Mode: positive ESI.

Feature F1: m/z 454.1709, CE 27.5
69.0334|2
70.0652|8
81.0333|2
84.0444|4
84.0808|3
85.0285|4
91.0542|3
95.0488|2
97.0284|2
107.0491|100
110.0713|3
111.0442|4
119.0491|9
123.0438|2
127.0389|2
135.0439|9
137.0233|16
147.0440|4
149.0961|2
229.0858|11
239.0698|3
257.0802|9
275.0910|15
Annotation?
Fragments: 275.0910 C15H15O5+, 137.0233 C7H5O3+, 107.0491 C7H7O+. Likely formula C21H24O10 ([M+NH4]+, ion C21H28NO10+). Confidence 0.99.
Candidates for C21H24O10 [M+NH4]+, with the chance of each: O=C(c1ccc(O)cc1O)C(Cc1ccc(O)cc1)OC1OC(CO)C(O)C(O)C1O, p=0.07; O=C1C=CC2=CC(O)(Cc3ccc(O)cc3)OC2C1OC1OC(CO)C(O)C(O)C1O, p=0.03; none of these, p=0.90

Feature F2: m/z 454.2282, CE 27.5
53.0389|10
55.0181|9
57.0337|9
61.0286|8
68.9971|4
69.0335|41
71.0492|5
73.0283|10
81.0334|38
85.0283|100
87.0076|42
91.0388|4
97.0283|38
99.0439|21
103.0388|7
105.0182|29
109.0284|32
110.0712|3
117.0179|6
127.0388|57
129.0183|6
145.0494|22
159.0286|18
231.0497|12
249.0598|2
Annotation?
Likely formula C19H32O11 ([M+NH4]+, ion C19H36NO11+). Confidence 0.96.

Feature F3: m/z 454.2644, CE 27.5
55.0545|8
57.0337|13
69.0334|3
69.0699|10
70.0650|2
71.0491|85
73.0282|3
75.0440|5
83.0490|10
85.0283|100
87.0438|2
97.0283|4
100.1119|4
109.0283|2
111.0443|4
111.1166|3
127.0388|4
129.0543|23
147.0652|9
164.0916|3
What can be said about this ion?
Fragments: 129.0543 C6H9O3+, 85.0283 C4H5O2+, 71.0491 C4H7O+. Likely formula C20H36O10 ([M+NH4]+, ion C20H40NO10+). Likely class: Fatty Acyls. Confidence 0.99.
Candidates for C20H36O10 [M+NH4]+, with the chance of each: C=CC(CCCCC)OC1OC(COC2OC(C)C(O)C(O)C2O)C(O)C(O)C1O, p=0.10; none of these, p=0.90

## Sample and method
Source given for the study: Glycine max
Mass spectrometer: Q Exactive
Project: Reference metabolome of Glycine max, several tissues, redundant spectra removed
